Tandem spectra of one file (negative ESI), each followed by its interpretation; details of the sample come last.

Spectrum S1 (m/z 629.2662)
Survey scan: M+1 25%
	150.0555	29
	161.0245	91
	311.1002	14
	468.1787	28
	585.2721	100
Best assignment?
No annotation. Retention time: 5.7 min. Collision energy 30.

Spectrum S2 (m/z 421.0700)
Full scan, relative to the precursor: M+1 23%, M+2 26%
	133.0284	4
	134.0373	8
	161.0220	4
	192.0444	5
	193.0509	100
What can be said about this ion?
Ion formula C20H18ClO8-; adduct and structure open. This ion alone may not settle the call. Confidence 0.97. Retention time: 4.5 min. Collision energy 30.
Annotated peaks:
  m/z 193.0509 C10H9O4-
  m/z 133.0284 C8H5O2-

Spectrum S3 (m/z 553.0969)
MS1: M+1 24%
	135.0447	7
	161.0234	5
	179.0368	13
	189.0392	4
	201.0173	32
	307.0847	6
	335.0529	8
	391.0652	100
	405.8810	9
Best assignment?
Likely formula C25H24O13 ([M+Na-2H]-, ion C25H22NaO13-). This ion alone may not settle the call. Confidence 0.93. Retention time: 3.7 min. Collision energy 30.
Annotated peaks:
  m/z 335.0529 C17H12NaO6-
  m/z 201.0173 C9H6NaO4-
  m/z 161.0234 C9H5O3-
  m/z 135.0447 C8H7O2-

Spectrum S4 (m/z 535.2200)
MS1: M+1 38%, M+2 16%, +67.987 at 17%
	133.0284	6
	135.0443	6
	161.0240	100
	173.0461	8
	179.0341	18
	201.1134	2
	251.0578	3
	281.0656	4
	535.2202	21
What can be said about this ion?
Likely formula C27H36O11 ([M-H]-, ion C27H35O11-). Confidence 0.98. Retention time: 4.3 min. Collision energy 30.
Annotated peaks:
  m/z 535.2202 precursor
  m/z 179.0341 C9H7O4-
  m/z 173.0461 C7H9O5-
  m/z 161.0240 C9H5O3-
  m/z 135.0443 C8H7O2-
  m/z 133.0284 C8H5O2-

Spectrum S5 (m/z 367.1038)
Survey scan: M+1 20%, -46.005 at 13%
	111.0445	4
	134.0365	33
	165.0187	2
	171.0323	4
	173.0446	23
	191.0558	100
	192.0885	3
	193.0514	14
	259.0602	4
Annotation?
Ion formula C17H19O9-; adduct and structure open. Likely class: Organooxygen compounds. Confidence 1.00. Retention time: 3.7 min. Collision energy 30.
Annotated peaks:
  m/z 191.0558 C7H11O6- (loss of C10H8O3)
  m/z 173.0446 C7H9O5- (loss of C10H10O4)
  m/z 134.0365 C8H6O2-•

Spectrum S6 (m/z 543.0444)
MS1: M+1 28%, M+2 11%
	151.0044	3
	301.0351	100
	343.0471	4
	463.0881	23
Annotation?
Likely formula C21H20O15S ([M-H]-, ion C21H19O15S-). Likely class: Flavonoids. Confidence 0.99. Retention time: 3.5 min. Collision energy 30.
Annotated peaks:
  m/z 463.0881 C21H19O12- (loss of SO3)
  m/z 301.0351 C15H9O7-

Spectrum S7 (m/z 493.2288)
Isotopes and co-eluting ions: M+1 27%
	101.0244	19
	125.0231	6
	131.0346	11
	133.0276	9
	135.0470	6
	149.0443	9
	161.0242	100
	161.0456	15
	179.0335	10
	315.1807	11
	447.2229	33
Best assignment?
Ion formula C22H37O12-; adduct and structure open. Confidence 0.92. Retention time: 4.3 min. Collision energy 30.
Annotated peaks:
  m/z 447.2229 C21H35O10- (loss of CH2O2)
  m/z 315.1807 C16H27O6- (loss of C6H10O6)
  m/z 161.0456 C6H9O5-
  m/z 161.0242 C9H5O3-
  m/z 149.0443 C5H9O5-
  m/z 131.0346 C5H7O4-
  m/z 101.0244 C4H5O3-

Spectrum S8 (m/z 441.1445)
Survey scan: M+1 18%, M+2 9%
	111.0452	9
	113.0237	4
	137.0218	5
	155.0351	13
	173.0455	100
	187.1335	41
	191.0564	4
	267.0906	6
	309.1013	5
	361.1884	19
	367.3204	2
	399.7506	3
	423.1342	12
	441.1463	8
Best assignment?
Likely formula C17H30O11S ([M-H]-, ion C17H29O11S-). Likely class: Organooxygen compounds. Confidence 0.90. Retention time: 4.0 min. Collision energy 30.
Annotated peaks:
  m/z 441.1463 precursor
  m/z 423.1342 C17H27O10S- (loss of H2O)
  m/z 309.1013 C12H21O7S- (loss of C5H8O4)
  m/z 267.0906 C10H19O6S- (loss of C7H10O5)
  m/z 187.1335 C10H19O3-
  m/z 173.0455 C7H9O5-
  m/z 155.0351 C7H7O4-
  m/z 111.0452 C6H7O2-

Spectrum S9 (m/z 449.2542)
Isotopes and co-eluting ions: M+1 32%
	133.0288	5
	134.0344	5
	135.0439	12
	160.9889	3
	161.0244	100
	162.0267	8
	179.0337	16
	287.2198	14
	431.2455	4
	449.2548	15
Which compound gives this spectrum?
Likely formula C25H38O7 ([M-H]-, ion C25H37O7-). Likely class: Cinnamic acids and derivatives. Confidence 1.00. Retention time: 5.5 min. Collision energy 30.
Annotated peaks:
  m/z 449.2548 precursor
  m/z 431.2455 C25H35O6- (loss of H2O)
  m/z 179.0337 C9H7O4-
  m/z 161.0244 C9H5O3-
  m/z 133.0288 C8H5O2-

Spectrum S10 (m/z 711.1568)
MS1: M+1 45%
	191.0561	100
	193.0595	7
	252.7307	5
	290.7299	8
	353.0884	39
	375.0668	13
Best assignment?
Ion formula C34H31O17-; adduct and structure open. Confidence 0.92. Retention time: 3.5 min. Collision energy 30.
Annotated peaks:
  m/z 353.0884 C16H17O9-
  m/z 191.0561 C7H11O6-

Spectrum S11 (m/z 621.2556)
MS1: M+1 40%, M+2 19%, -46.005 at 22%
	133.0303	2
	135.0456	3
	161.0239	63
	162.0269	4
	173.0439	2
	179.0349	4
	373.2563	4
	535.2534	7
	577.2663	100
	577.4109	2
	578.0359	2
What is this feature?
Ion formula C31H41O13-; adduct and structure open. Confidence 0.97. Retention time: 4.2 min. Collision energy 30.
Annotated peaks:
  m/z 577.2663 C30H41O11- (loss of CO2)
  m/z 535.2534 C28H39O10- (loss of C3H2O3)
  m/z 179.0349 C9H7O4-
  m/z 161.0239 C9H5O3-

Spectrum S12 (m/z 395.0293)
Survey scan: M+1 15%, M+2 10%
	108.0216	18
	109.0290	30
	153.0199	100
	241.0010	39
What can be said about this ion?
Ion formula C13H15O12S-; adduct and structure open. Confidence 0.99. Retention time: 1.1 min. Collision energy 30.
Annotated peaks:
  m/z 241.0010 C6H9O8S- (loss of C7H6O4)
  m/z 153.0199 C7H5O4-
  m/z 109.0290 C6H5O2-
  m/z 108.0216 C6H4O2-•

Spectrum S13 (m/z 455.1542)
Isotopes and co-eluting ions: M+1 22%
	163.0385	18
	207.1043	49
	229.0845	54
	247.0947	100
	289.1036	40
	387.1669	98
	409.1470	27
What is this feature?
Ion formula C19H28NaO11-; adduct and structure open. This ion alone may not settle the call. Confidence 0.93. Retention time: 3.6 min. Collision energy 30.
Annotated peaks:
  m/z 409.1470 C18H26NaO9- (loss of CH2O2)
  m/z 387.1669 C18H27O9- (loss of CHNaO2)
  m/z 289.1036 C14H18NaO5- (loss of C5H10O6)
  m/z 247.0947 C12H16NaO4-
  m/z 229.0845 C12H14NaO3-

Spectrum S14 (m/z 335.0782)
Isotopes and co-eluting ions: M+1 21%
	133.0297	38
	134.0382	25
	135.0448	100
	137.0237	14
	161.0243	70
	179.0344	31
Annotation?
Likely formula C16H16O8 ([M-H]-, ion C16H15O8-). Likely class: Cinnamic acids and derivatives. Confidence 0.97. Retention time: 3.5 min. Collision energy 30.
Ranked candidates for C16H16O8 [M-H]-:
  Dattelic acid, O=C(C=Cc1ccc(O)c(O)c1)OC1CC(C(=O)O)=CC(O)C1O, p=30%
  O=C(C=Cc1ccc(O)c(O)c1)OC12CC(O)C(O)C(C1)OC2=O, p=10%
  3-Caffeoylquinic acid lactone, O=C(C=Cc1ccc(O)c(O)c1)OC1CC2(O)CC(OC2=O)C1O, p=5%
  4-o-caffeoylshikimic acid, O=C(C=Cc1ccc(O)c(O)c1)OC1C(O)C=C(C(=O)O)CC1O, p=5%
  O=C(C=Cc1ccc(O)c(O)c1)OC1CC2(O)CC(O)C1OC2=O, p=4%
  other, p=46%
Annotated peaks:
  m/z 179.0344 C9H7O4- (loss of C7H8O4)
  m/z 161.0243 C9H5O3- (loss of C7H10O5)
  m/z 137.0237 C7H5O3- (loss of C9H10O5)
  m/z 135.0448 C8H7O2-
  m/z 133.0297 C8H5O2-

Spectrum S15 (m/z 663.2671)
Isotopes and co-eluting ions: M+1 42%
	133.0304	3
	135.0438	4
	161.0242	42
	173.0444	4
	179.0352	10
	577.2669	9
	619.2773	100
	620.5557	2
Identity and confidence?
Likely formula C33H44O14 ([M-H]-, ion C33H43O14-). Confidence 0.98. Retention time: 4.3 min. Collision energy 30.
Annotated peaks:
  m/z 619.2773 C32H43O12- (loss of CO2)
  m/z 577.2669 C30H41O11- (loss of C3H2O3)
  m/z 179.0352 C9H7O4-
  m/z 161.0242 C9H5O3-

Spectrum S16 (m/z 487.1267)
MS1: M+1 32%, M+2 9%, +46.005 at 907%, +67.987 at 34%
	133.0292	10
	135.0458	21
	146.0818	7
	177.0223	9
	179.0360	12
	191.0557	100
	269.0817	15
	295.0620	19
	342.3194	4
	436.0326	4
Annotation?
Ion formula C24H23O11-; adduct and structure open. Possibly formed in the source. Confidence 0.93. Retention time: 3.6 min. Collision energy 30.
Annotated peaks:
  m/z 295.0620 C17H11O5- (loss of C7H12O6)
  m/z 269.0817 C16H13O4-
  m/z 191.0557 C7H11O6-
  m/z 135.0458 C8H7O2-
  m/z 133.0292 C8H5O2-

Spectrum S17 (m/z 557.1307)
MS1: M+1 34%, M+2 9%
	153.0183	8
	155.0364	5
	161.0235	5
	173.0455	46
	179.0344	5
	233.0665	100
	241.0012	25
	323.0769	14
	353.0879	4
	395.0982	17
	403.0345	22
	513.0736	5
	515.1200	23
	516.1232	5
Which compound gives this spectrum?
Likely formula C27H26O13 ([M-H]-, ion C27H25O13-). Confidence 1.00. Retention time: 3.8 min. Collision energy 30.
Ranked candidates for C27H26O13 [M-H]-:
  CC(=O)OC1CC(O)(C(=O)O)CC(OC(=O)C=Cc2ccc(O)c(O)c2)C1OC(=O)C=Cc1ccc(O)c(O)c1 (in silico), p=6%
  CC(=O)OC1C(OC(=O)C=Cc2ccc(O)c(O)c2)CC(O)(C(=O)O)CC1OC(=O)C=Cc1ccc(O)c(O)c1 (in silico), p=5%
  other, p=89%
Annotated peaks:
  m/z 515.1200 C25H23O12- (loss of C2H2O)
  m/z 395.0982 C18H19O10- (loss of C9H6O3)
  m/z 353.0879 C16H17O9-
  m/z 323.0769 C15H15O8-
  m/z 233.0665 C9H13O7-
  m/z 179.0344 C9H7O4-
  m/z 173.0455 C7H9O5-
  m/z 161.0235 C9H5O3-
  m/z 153.0183 C7H5O4-

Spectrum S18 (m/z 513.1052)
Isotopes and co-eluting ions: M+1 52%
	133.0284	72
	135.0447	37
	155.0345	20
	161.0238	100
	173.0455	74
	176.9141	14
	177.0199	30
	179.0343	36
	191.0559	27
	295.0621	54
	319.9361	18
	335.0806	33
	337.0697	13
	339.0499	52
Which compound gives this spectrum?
Likely formula C25H22O12 ([M-H]-, ion C25H21O12-). Confidence 0.98. Retention time: 4.0 min. Collision energy 30.
Annotated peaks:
  m/z 339.0499 C18H11O7- (loss of C7H10O5)
  m/z 337.0697 C19H13O6- (loss of C6H8O6)
  m/z 295.0621 C17H11O5-
  m/z 191.0559 C7H11O6-
  m/z 179.0343 C9H7O4-
  m/z 177.0199 C9H5O4-
  m/z 173.0455 C7H9O5-
  m/z 161.0238 C9H5O3-
  m/z 155.0345 C7H7O4-
  m/z 135.0447 C8H7O2-
  m/z 133.0284 C8H5O2-

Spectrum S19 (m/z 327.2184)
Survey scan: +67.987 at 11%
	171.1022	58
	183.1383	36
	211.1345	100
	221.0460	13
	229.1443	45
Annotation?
Likely formula C18H32O5 ([M-H]-, ion C18H31O5-). Likely class: Fatty Acyls. Confidence 0.98. Retention time: 4.5 min. Collision energy 30.
Annotated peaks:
  m/z 229.1443 C12H21O4- (loss of C6H10O)
  m/z 211.1345 C12H19O3- (loss of C6H12O2)
  m/z 183.1383 C11H19O2- (loss of C7H12O3)
  m/z 171.1022 C9H15O3- (loss of C9H16O2)

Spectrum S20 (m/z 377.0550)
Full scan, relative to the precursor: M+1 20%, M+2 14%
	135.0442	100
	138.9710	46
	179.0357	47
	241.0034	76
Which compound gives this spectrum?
Ion formula C14H17O10S-; adduct and structure open. Likely class: Organooxygen compounds. Confidence 0.98. Retention time: 3.4 min. Collision energy 30.
Annotated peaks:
  m/z 138.9710 C2H3O5S-
  m/z 135.0442 C8H7O2-

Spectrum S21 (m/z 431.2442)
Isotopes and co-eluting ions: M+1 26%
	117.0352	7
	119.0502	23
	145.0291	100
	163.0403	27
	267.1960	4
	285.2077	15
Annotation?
Likely formula C25H36O6 ([M-H]-, ion C25H35O6-). Confidence 0.98. Retention time: 5.8 min. Collision energy 30.
Annotated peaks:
  m/z 285.2077 C16H29O4- (loss of C9H6O2)
  m/z 163.0403 C9H7O3-
  m/z 145.0291 C9H5O2-
  m/z 119.0502 C8H7O-
  m/z 117.0352 C8H5O-

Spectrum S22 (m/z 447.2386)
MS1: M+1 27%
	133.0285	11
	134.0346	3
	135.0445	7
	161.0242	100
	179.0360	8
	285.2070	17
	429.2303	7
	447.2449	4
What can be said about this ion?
Likely formula C25H36O7 ([M-H]-, ion C25H35O7-). Confidence 0.99. Retention time: 5.5 min. Collision energy 30.
Annotated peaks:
  m/z 285.2070 C16H29O4- (loss of C9H6O3)
  m/z 161.0242 C9H5O3-
  m/z 135.0445 C8H7O2-
  m/z 133.0285 C8H5O2-

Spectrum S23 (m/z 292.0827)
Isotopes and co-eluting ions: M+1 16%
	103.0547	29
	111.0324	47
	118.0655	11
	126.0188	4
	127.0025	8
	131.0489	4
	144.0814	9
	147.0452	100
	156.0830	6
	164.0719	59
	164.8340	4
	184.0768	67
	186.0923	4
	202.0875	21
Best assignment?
Ion formula C14H14NO6-; adduct and structure open. Likely class: Carboxylic acids and derivatives. Confidence 1.00. Retention time: 3.6 min. Collision energy 30.
Annotated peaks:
  m/z 202.0875 C12H12NO2- (loss of C2H2O4)
  m/z 184.0768 C12H10NO- (loss of C2H4O5)
  m/z 164.0719 C9H10NO2- (loss of C5H4O4)
  m/z 147.0452 C9H7O2- (loss of C5H7NO4)
  m/z 144.0814 C10H10N- (loss of C4H4O6)
  m/z 127.0025 C5H3O4- (loss of C9H11NO2)
  m/z 118.0655 C8H8N- (loss of C6H6O6)
  m/z 111.0324 C5H5NO2-•
  m/z 103.0547 C8H7- (loss of C6H7NO6)

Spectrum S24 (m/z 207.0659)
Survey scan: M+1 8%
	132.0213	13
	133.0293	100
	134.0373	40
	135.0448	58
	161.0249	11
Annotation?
Ethyl caffeate, C11H12O4, [M-H]-, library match (level 2). SMILES CCOC(=O)C=Cc1ccc(O)c(O)c1. Belongs to Phenylpropanoids and polyketides > Cinnamic acids and derivatives. Retention time: 4.2 min. Collision energy 30.
Annotated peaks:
  m/z 161.0249 C9H5O3- (loss of C2H6O)
  m/z 135.0448 C8H7O2- (piece *C=Cc1ccc(O)c(O)c1)
  m/z 134.0373 C8H6O2-•
  m/z 133.0293 C8H5O2- (piece *C=Cc1ccc(O)c(O)c1)

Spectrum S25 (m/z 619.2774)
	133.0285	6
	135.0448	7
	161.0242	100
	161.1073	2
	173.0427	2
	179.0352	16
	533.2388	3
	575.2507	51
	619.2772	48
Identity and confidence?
Likely formula C32H44O12 ([M-H]-, ion C32H43O12-). Confidence 0.95. Retention time: 4.2 min. Collision energy 30.
Annotated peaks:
  m/z 619.2772 precursor
  m/z 575.2507 C30H39O11- (loss of C2H4O)
  m/z 179.0352 C9H7O4-
  m/z 161.0242 C9H5O3-
  m/z 135.0448 C8H7O2-
  m/z 133.0285 C8H5O2-

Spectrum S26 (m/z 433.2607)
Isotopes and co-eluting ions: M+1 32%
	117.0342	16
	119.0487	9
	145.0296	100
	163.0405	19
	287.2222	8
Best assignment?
Likely formula C25H38O6 ([M-H]-, ion C25H37O6-). Confidence 0.99. Retention time: 5.8 min. Collision energy 30.
Ranked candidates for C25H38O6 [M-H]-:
  O=C(O)CCCCCCCC(O)CCCCCCCOC(=O)C=Cc1ccc(O)cc1 (in silico), p=4%
  O=C(O)CCCCCCCCC(O)CCCCCCOC(=O)C=Cc1ccc(O)cc1 (in silico), p=4%
  O=C(O)CCCCCCCCC(CCCCCCO)OC(=O)C=Cc1ccc(O)cc1 (in silico), p=3%
  other, p=89%
Annotated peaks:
  m/z 287.2222 C16H31O4- (loss of C9H6O2)
  m/z 163.0405 C9H7O3-
  m/z 145.0296 C9H5O2-
  m/z 117.0342 C8H5O-

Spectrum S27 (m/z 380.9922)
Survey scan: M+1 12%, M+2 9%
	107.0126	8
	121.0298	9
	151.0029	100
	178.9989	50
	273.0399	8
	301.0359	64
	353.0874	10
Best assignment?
Ion formula C15H9O10S-; adduct and structure open. Likely class: Flavonoids. Confidence 1.00. Retention time: 3.8 min. Collision energy 30.
Annotated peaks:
  m/z 301.0359 C15H9O7- (loss of SO3)
  m/z 273.0399 C14H9O6- (loss of CO4S)
  m/z 121.0298 C7H5O2-

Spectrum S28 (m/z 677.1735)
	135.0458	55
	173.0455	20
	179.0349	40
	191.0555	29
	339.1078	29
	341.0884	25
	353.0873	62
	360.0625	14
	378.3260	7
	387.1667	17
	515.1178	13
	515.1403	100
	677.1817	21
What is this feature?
Likely formula C31H34O17 ([M-H]-, ion C31H33O17-). Likely class: Organooxygen compounds. Confidence 0.96. Retention time: 3.7 min. Collision energy 30.
Ranked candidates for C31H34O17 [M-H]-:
  O=C(C=Cc1ccc(O)c(O)c1)OC1CC(O)(C(=O)O)CC(O)C1OC(=O)C=Cc1ccc(OC2OC(CO)C(O)C(O)C2O)c(O)c1, p=16%
  O=C(C=Cc1ccc(OC2OC(CO)C(O)C(O)C2O)c(O)c1)OC1CC(OC(=O)C=Cc2ccc(O)c(O)c2)(C(=O)O)CC(O)C1O, p=4%
  other, p=80%
Annotated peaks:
  m/z 515.1403 C22H27O14- (loss of C9H6O3)
  m/z 515.1178 C25H23O12- (loss of C6H10O5)
  m/z 360.0625 C21H12O6-•
  m/z 353.0873 C16H17O9-
  m/z 341.0884 C15H17O9-
  m/z 339.1078 C16H19O8-
  m/z 191.0555 C7H11O6-
  m/z 179.0349 C9H7O4-
  m/z 173.0455 C7H9O5-
  m/z 135.0458 C8H7O2-

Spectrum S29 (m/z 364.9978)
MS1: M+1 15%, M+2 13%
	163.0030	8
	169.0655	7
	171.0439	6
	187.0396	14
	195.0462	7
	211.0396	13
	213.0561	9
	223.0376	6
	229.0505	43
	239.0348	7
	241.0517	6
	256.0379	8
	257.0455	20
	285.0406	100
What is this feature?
Likely formula C15H10O9S ([M-H]-, ion C15H9O9S-). Likely class: Flavonoids. Confidence 0.99. Retention time: 3.9 min. Collision energy 30.
Ranked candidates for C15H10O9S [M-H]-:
  Kaempferol 3-O-sulfate, O=c1c(OS(=O)(=O)O)c(-c2ccc(O)cc2)oc2cc(O)cc(O)c12, p=18%
  O=c1c(O)c(-c2ccc(O)cc2)oc2cc(O)cc(OS(=O)(=O)O)c12 (in silico), p=3%
  other, p=79%
Annotated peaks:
  m/z 285.0406 C15H9O6- (loss of SO3)
  m/z 257.0455 C14H9O5- (loss of CO4S)
  m/z 229.0505 C13H9O4- (loss of C2O5S)
  m/z 213.0561 C13H9O3- (loss of C2O6S)
  m/z 211.0396 C13H7O3- (loss of C2H2O6S)
  m/z 187.0396 C11H7O3- (loss of C4H2O6S)
  m/z 171.0439 C11H7O2- (loss of C4H2O7S)
  m/z 169.0655 C12H9O- (loss of C3O8S)

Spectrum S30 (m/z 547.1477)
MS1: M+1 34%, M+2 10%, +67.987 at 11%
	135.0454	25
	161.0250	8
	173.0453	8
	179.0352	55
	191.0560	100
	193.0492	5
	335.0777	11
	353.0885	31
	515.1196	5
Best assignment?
Likely formula C26H28O13 ([M-H]-, ion C26H27O13-). Likely class: Organooxygen compounds. Confidence 0.90. Retention time: 3.7 min. Collision energy 30.
Ranked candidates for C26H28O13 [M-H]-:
  COC(CC(=O)OC1(C(=O)O)CC(O)C(O)C(OC(=O)C=Cc2ccc(O)c(O)c2)C1)c1ccc(O)c(O)c1, p=27%
  COC(CC(=O)OC1CC(OC(=O)C=Cc2ccc(O)c(O)c2)(C(=O)O)CC(O)C1O)c1ccc(O)c(O)c1, p=15%
  other, p=58%
Annotated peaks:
  m/z 515.1196 C25H23O12- (loss of CH4O)
  m/z 353.0885 C16H17O9- (loss of C10H10O4)
  m/z 335.0777 C16H15O8-
  m/z 193.0492 C10H9O4-
  m/z 191.0560 C7H11O6-
  m/z 179.0352 C9H7O4-
  m/z 173.0453 C7H9O5-
  m/z 161.0250 C9H5O3-
  m/z 135.0454 C8H7O2-

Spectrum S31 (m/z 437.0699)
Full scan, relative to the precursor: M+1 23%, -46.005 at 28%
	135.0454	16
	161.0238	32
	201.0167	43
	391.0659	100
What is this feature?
Ion formula C17H18NaO12-; adduct and structure open. This ion alone may not settle the call. Confidence 0.95. Retention time: 2.4 min. Collision energy 30.
Annotated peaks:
  m/z 391.0659 C16H16NaO10- (loss of CH2O2)
  m/z 201.0167 C9H6NaO4-
  m/z 161.0238 C9H5O3-
  m/z 135.0454 C8H7O2-

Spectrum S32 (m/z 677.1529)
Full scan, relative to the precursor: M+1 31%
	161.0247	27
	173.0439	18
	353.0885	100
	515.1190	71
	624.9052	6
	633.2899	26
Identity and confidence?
Ion formula C34H29O15-; adduct and structure open. Likely class: Organooxygen compounds. Confidence 1.00. Retention time: 4.6 min. Collision energy 30.
Annotated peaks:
  m/z 515.1190 C25H23O12- (loss of C9H6O3)
  m/z 353.0885 C16H17O9-
  m/z 161.0247 C9H5O3-

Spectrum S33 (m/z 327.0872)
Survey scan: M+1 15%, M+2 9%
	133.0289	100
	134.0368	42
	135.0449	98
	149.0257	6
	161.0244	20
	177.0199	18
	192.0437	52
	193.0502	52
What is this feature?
Ion formula C18H15O6-; adduct and structure open. Confidence 1.00. Retention time: 4.2 min. Collision energy 30.
Annotated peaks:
  m/z 193.0502 C10H9O4- (loss of C8H6O2)
  m/z 177.0199 C9H5O4- (loss of C9H10O2)
  m/z 161.0244 C9H5O3- (loss of C9H10O3)
  m/z 135.0449 C8H7O2- (loss of C10H8O4)
  m/z 134.0368 C8H6O2-•
  m/z 133.0289 C8H5O2- (loss of C10H10O4)

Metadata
Species: Ipomoea batatas
MS platform: Shimadzu LCMS-9030
Preparation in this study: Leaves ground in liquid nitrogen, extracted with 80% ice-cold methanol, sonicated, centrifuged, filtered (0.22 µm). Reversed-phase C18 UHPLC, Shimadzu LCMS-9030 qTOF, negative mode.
This injection: method: reversed-phase C18, negative mode, Shimadzu LCMS-9030 qTOF; strain: Jane; extract: 80% methanol; material: leaves; sample source: leaves Biological Replication
Dataset: Metabolomic profiles of sweet potato (Ipomoea batatas) cultivars: Insights into biochemical differences
Accession: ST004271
